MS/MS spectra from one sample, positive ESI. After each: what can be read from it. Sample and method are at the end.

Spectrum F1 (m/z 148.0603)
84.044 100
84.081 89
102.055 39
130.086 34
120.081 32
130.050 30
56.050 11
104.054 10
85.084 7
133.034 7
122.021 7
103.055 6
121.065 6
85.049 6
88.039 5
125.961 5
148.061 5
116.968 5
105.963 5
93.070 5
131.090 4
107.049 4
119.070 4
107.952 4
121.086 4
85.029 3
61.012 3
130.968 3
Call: C5H9NO4, seen as [M+H]+; assigned to glutamic acid, NC(CCC(=O)O)C(=O)O. Likely class: Carboxylic acids and derivatives. Confidence 0.96. Eluted at 1.1 min.
Structure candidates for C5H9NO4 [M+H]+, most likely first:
- 96% glutamic acid, NC(CCC(=O)O)C(=O)O
- 4% none of these
Peak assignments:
- m/z 148.061 C5H10NO4+ (precursor)
- m/z 130.050 C5H8NO3+ (loss of H2O)
- m/z 102.055 C4H8NO2+ (loss of CH2O2)
- m/z 88.039 C3H6NO2+ (loss of C2H4O2)
- m/z 84.044 C4H6NO+ (loss of CH2O2 + H2O)
- m/z 56.050 C3H6N+ (loss of C2H4O4)

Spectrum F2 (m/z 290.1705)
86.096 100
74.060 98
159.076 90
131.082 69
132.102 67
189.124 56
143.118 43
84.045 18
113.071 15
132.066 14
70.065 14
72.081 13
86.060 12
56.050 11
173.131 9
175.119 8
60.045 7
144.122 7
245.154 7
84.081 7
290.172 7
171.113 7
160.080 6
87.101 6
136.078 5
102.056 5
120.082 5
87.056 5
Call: C12H24N3O5+; most likely C12H23N3O5 as [M+H]+. No structure assigned. Likely class: Carboxylic acids and derivatives. Confidence 1.00. Eluted at 1.1 min.
Structure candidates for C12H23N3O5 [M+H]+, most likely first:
- 29% Thr-Gly-Leu, CC(C)CC(NC(=O)CNC(=O)C(N)C(C)O)C(=O)O
- 13% Thr-Gly-Ile, CCC(C)C(NC(=O)CNC(=O)C(N)C(C)O)C(=O)O
- 58% none of these
Peak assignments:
- m/z 290.172 C12H24N3O5+ (precursor)
- m/z 189.124 C8H17N2O3+ (loss of C4H7NO2)
- m/z 171.113 C8H15N2O2+ (loss of C4H9NO3)
- m/z 159.076 C6H11N2O3+ (loss of C6H13NO2)
- m/z 143.118 C7H15N2O+ (loss of C5H9NO4)
- m/z 132.102 C6H14NO2+ (loss of C6H10N2O3)
- m/z 132.066 C5H10NO3+ (loss of C7H14N2O2)
- m/z 131.082 C5H11N2O2+ (loss of C7H13NO3)
- m/z 113.071 C5H9N2O+ (loss of C7H15NO4)
- m/z 102.056 C4H8NO2+ (loss of C8H16N2O3)
- m/z 87.056 C3H7N2O+
- m/z 86.096 C5H12N+
- m/z 86.060 C4H8NO+
- m/z 84.081 C5H10N+
- m/z 84.045 C4H6NO+
- m/z 74.060 C3H8NO+
- m/z 72.081 C4H10N+
- m/z 70.065 C4H8N+
- m/z 60.045 C2H6NO+
- m/z 56.050 C3H6N+

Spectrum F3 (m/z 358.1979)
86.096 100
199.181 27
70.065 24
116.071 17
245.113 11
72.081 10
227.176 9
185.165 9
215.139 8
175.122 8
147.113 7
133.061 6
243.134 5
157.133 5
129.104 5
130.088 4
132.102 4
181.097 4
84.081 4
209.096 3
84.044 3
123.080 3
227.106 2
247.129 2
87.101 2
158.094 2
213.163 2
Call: C16H28N3O6+; most likely C16H27N3O6 as [M+H]+. No structure assigned. Likely class: Carboxylic acids and derivatives. Confidence 0.95. Eluted at 1.1 min.
Structure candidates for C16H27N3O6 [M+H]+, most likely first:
- 12% Pro-Glu-Ile, CCC(C)C(NC(=O)C(CCC(=O)O)NC(=O)C1CCCN1)C(=O)O
- 3% Glu-Ile-Pro, CCC(C)C(NC(=O)C(N)CCC(=O)O)C(=O)N1CCCC1C(=O)O
- 85% none of these
Peak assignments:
- m/z 245.113 C10H17N2O5+ (loss of C6H11NO)
- m/z 243.134 C11H19N2O4+ (loss of C5H9NO2)
- m/z 227.176 C12H23N2O2+ (loss of C4H5NO4)
- m/z 215.139 C10H19N2O3+ (loss of C6H9NO3)
- m/z 199.181 C11H23N2O+ (loss of C5H5NO5)
- m/z 185.165 C10H21N2O+ (loss of C6H7NO5)
- m/z 157.133 C8H17N2O+
- m/z 147.113 C6H15N2O2+
- m/z 133.061 C4H9N2O3+
- m/z 116.071 C5H10NO2+
- m/z 86.096 C5H12N+
- m/z 72.081 C4H10N+
- m/z 70.065 C4H8N+

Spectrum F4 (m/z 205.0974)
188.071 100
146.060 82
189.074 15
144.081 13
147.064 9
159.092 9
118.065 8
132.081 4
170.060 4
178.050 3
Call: [M+H]+, C11H12N2O2, C(N)(Cc1c[nH]c2ccccc12)C(=O)O, Tryptophan [level 2] The isomer O=C(O)CNCc1c[nH]c2ccccc12 fits about as well. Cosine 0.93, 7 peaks. Eluted at 1.2 min.
Peak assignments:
- m/z 188.071 C11H10NO2+ (loss of NH3)
- m/z 170.060 C11H8NO+ (loss of H2O + NH3)
- m/z 159.092 C10H11N2+ (loss of CH2O2)
- m/z 146.060 C9H8NO+ (loss of C2H5NO)
- m/z 144.081 C10H10N+ (loss of CH3NO2)
- m/z 132.081 C9H10N+ (loss of C2H3NO2)
- m/z 118.065 C8H8N+ (loss of C3H5NO2)

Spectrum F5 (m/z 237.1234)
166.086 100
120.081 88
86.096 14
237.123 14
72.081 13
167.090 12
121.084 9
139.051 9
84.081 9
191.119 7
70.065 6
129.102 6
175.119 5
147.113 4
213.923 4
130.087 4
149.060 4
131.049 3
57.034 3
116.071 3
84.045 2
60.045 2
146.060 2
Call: C12H17N2O3+; most likely C12H16N2O3 as [M+H]+. No structure assigned. Likely class: Carboxylic acids and derivatives. Confidence 1.00. Eluted at 1.2 min.
Structure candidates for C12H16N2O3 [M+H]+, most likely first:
- 26% Ala-phe, CC(N)C(=O)NC(Cc1ccccc1)C(=O)O
- 5% beta-Ala-Phe, NCCC(=O)NC(Cc1ccccc1)C(=O)O
- 3% 2-[[2-(methylamino)acetyl]amino]-3-phenylpropanoic acid, CNCC(=O)NC(Cc1ccccc1)C(=O)O (in silico)
- 66% none of these
Peak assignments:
- m/z 237.123 C12H17N2O3+ (precursor)
- m/z 191.119 C11H15N2O+ (loss of CH2O2)
- m/z 166.086 C9H12NO2+ (loss of C3H5NO)
- m/z 139.051 C6H7N2O2+ (loss of C6H10O)
- m/z 129.102 C6H13N2O+ (loss of C6H4O2)
- m/z 120.081 C8H10N+ (loss of C4H7NO3)
- m/z 86.096 C5H12N+ (loss of C7H5NO3)
- m/z 84.081 C5H10N+ (loss of C7H7NO3)
- m/z 72.081 C4H10N+ (loss of C8H7NO3)
- m/z 70.065 C4H8N+ (loss of C8H9NO3)

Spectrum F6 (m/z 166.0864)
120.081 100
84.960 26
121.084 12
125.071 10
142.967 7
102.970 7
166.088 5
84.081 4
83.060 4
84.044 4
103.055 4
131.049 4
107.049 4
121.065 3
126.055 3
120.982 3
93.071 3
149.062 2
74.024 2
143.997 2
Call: Ion formula C9H12NO2+; adduct and structure open. Likely class: Carboxylic acids and derivatives. May be an in-source fragment. Confidence 1.00. Eluted at 1.2 min.
Peak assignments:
- m/z 120.081 C8H10N+ (loss of CH2O2)
- m/z 84.081 C5H10N+ (loss of C4H2O2)

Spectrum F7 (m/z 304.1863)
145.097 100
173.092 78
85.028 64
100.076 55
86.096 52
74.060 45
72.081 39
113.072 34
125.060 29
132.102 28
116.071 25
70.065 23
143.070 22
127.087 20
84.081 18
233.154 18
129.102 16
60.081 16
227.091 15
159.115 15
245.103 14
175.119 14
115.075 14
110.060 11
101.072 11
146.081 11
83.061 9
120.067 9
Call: C13H26N3O5+; most likely C13H25N3O5 as [M+H]+. No structure assigned. Confidence 0.95. Eluted at 1.2 min.
Peak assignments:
- m/z 233.154 C13H19N3O+•
- m/z 173.092 C7H13N2O3+ (loss of C6H13NO2)
- m/z 146.081 C6H12NO3+ (loss of C7H14N2O2)
- m/z 145.097 C6H13N2O2+ (loss of C7H13NO3)
- m/z 143.070 C7H11O3+ (loss of C6H15N3O2)
- m/z 132.102 C6H14NO2+ (loss of C7H12N2O3)
- m/z 129.102 C6H13N2O+ (loss of C7H13NO4)
- m/z 127.087 C6H11N2O+ (loss of C7H15NO4)
- m/z 125.060 C7H9O2+ (loss of C6H17N3O3)
- m/z 116.071 C5H10NO2+ (loss of C8H16N2O3)
- m/z 115.075 C6H11O2+ (loss of C7H15N3O3)
- m/z 110.060 C6H8NO+ (loss of C7H18N2O4)
- m/z 101.072 C4H9N2O+
- m/z 100.076 C5H10NO+
- m/z 86.096 C5H12N+
- m/z 85.028 C4H5O2+
- m/z 84.081 C5H10N+
- m/z 83.061 C4H7N2+
- m/z 74.060 C3H8NO+
- m/z 72.081 C4H10N+
- m/z 70.065 C4H8N+
- m/z 60.081 C3H10N+

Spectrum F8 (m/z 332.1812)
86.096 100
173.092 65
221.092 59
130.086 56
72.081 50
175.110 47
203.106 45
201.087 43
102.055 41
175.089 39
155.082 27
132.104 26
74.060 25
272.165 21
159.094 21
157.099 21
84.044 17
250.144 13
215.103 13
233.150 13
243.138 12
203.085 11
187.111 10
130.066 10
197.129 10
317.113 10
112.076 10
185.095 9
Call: C14H26N3O6+; most likely C14H25N3O6 as [M+H]+. No structure assigned. Confidence 0.99. Eluted at 1.2 min.
Peak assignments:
- m/z 243.138 C14H17N3O+•
- m/z 233.150 C10H21N2O4+ (loss of C4H5NO2)
- m/z 221.092 C11H13N2O3+ (loss of C3H13NO3)
- m/z 215.103 C9H15N2O4+ (loss of C5H11NO2)
- m/z 203.106 C13H15O2+ (loss of CH11N3O4)
- m/z 201.087 C8H13N2O4+ (loss of C6H13NO2)
- m/z 197.129 C10H17N2O2+ (loss of C4H9NO4)
- m/z 175.110 C10H13N3+•
- m/z 173.092 C7H13N2O3+ (loss of C7H13NO3)
- m/z 155.082 C7H11N2O2+ (loss of C7H15NO4)
- m/z 130.086 C6H12NO2+
- m/z 130.066 C9H8N+
- m/z 112.076 C6H10NO+
- m/z 102.055 C4H8NO2+
- m/z 86.096 C5H12N+
- m/z 84.044 C4H6NO+
- m/z 74.060 C3H8NO+
- m/z 72.081 C4H10N+

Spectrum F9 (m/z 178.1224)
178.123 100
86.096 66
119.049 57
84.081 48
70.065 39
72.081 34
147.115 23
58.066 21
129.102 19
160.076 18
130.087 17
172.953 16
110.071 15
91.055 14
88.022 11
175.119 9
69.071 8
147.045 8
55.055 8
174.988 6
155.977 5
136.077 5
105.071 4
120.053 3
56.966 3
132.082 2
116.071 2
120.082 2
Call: Ion formula C11H16NO+; adduct and structure open. Confidence 0.99. Eluted at 1.3 min.
Structure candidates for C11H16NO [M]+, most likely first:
- 28% (2-formylphenyl)methyl-trimethylazanium, C[N+](C)(C)Cc1ccccc1C=O
- 22% (3-formylphenyl)methyl-trimethylazanium, C[N+](C)(C)Cc1cccc(C=O)c1
- 10% trimethyl(phenacyl)azanium, C[N+](C)(C)CC(=O)c1ccccc1
- 40% none of these
Peak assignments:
- m/z 178.123 C11H16NO+ (precursor)
- m/z 119.049 C8H7O+ (loss of C3H9N)
- m/z 105.071 C8H9+ (loss of C3H7NO)
- m/z 91.055 C7H7+ (loss of C4H9NO)
- m/z 86.096 C5H12N+ (loss of C6H4O)
- m/z 84.081 C5H10N+ (loss of C6H6O)
- m/z 72.081 C4H10N+ (loss of C7H6O)
- m/z 70.065 C4H8N+ (loss of C7H8O)
- m/z 69.071 C5H9+ (loss of C6H7NO)
- m/z 58.066 C3H8N+ (loss of C8H8O)
- m/z 55.055 C4H7+ (loss of C7H9NO)

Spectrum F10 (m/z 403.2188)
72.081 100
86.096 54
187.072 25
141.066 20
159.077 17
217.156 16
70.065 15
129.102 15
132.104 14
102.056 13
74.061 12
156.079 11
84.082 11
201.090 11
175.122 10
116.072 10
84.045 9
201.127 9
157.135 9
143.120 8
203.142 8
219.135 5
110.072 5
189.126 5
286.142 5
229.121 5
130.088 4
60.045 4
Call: C17H31N4O7+; most likely C17H30N4O7 as [M+H]+. No structure assigned. Confidence 0.97. Eluted at 1.3 min.
Peak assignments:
- m/z 229.121 C15H17O2+ (loss of C2H14N4O5)
- m/z 219.135 C9H19N2O4+ (loss of C8H12N2O3)
- m/z 217.156 C10H21N2O3+ (loss of C7H10N2O4)
- m/z 203.142 C14H19O+
- m/z 201.127 C14H17O+
- m/z 201.090 C13H13O2+
- m/z 187.072 C7H11N2O4+
- m/z 175.122 C11H15N2+
- m/z 159.077 C6H11N2O3+
- m/z 141.066 C6H9N2O2+
- m/z 129.102 C6H13N2O+
- m/z 116.072 C5H10NO2+
- m/z 110.072 C5H8N3+
- m/z 102.056 C4H8NO2+
- m/z 86.096 C5H12N+
- m/z 84.082 C5H10N+
- m/z 84.045 C4H6NO+
- m/z 74.061 C3H8NO+
- m/z 72.081 C4H10N+
- m/z 70.065 C4H8N+
- m/z 60.045 C2H6NO+

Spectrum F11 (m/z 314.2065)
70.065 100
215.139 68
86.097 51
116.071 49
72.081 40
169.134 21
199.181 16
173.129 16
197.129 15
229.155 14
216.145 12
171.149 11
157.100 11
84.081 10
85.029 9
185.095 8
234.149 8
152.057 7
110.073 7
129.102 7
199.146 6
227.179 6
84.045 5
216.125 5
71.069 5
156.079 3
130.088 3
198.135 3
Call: C15H28N3O4+; most likely C15H27N3O4 as [M+H]+. No structure assigned. Confidence 0.97. Eluted at 1.3 min.
Peak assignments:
- m/z 234.149 C14H20NO2+ (loss of CH8N2O2)
- m/z 229.155 C11H21N2O3+ (loss of C4H7NO)
- m/z 215.139 C10H19N2O3+ (loss of C5H9NO)
- m/z 199.181 C11H23N2O+ (loss of C4H5NO3)
- m/z 197.129 C10H17N2O2+ (loss of C5H11NO2)
- m/z 185.095 C13H13O+ (loss of C2H15N3O3)
- m/z 173.129 C8H17N2O2+ (loss of C7H11NO2)
- m/z 171.149 C9H19N2O+ (loss of C6H9NO3)
- m/z 169.134 C9H17N2O+ (loss of C6H11NO3)
- m/z 129.102 C6H13N2O+ (loss of C9H15NO3)
- m/z 116.071 C5H10NO2+ (loss of C10H18N2O2)
- m/z 86.097 C5H12N+
- m/z 85.029 C4H5O2+
- m/z 84.081 C5H10N+
- m/z 84.045 C4H6NO+
- m/z 72.081 C4H10N+
- m/z 70.065 C4H8N+

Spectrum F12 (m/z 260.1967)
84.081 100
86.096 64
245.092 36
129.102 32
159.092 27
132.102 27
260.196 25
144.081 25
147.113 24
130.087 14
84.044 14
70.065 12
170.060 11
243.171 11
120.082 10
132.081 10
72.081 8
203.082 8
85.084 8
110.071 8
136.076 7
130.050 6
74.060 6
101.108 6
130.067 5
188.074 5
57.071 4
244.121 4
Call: C12H26N3O3+; most likely C12H25N3O3 as [M+H]+. No structure assigned. Likely class: Carboxylic acids and derivatives. Confidence 0.99. Eluted at 1.4 min.
Peak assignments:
- m/z 260.196 C12H26N3O3+ (precursor)
- m/z 243.171 C12H23N2O3+ (loss of NH3)
- m/z 147.113 C6H15N2O2+ (loss of C6H11NO)
- m/z 136.076 C8H10NO+ (loss of C4H16N2O2)
- m/z 132.102 C6H14NO2+ (loss of C6H12N2O)
- m/z 132.081 C9H10N+ (loss of C3H16N2O3)
- m/z 130.087 C6H12NO2+ (loss of C6H14N2O)
- m/z 130.050 C5H8NO3+ (loss of C7H18N2)
- m/z 129.102 C6H13N2O+ (loss of C6H13NO2)
- m/z 110.071 C5H8N3+ (loss of C7H18O3)
- m/z 101.108 C5H13N2+ (loss of C7H13NO3)
- m/z 86.096 C5H12N+ (loss of C7H14N2O3)
- m/z 84.081 C5H10N+ (loss of C7H16N2O3)
- m/z 84.044 C4H6NO+ (loss of C8H20N2O2)
- m/z 74.060 C3H8NO+ (loss of C9H18N2O2)
- m/z 72.081 C4H10N+ (loss of C8H16N2O3)
- m/z 70.065 C4H8N+ (loss of C8H18N2O3)
- m/z 57.071 C4H9+

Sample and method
Organism or sample type: Mus musculus
Acquired on: Q-Exactive
Preparation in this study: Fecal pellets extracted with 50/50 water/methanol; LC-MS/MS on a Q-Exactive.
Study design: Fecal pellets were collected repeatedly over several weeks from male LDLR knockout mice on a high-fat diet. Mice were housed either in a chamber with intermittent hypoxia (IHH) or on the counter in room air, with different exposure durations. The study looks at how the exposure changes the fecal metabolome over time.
Run details: time: collection 17; treatment: intermittent hypoxia (IHH); genotype: LDLR knockout; extract: 50/50 water/methanol; dose: 8 weeks; setting: In chamber; cage: 2; medium: high-fat diet; material: feces; latitude and longitude as deposited: 32.84 N, 117.26 W
Dataset: Mouse Fecal Metabolites
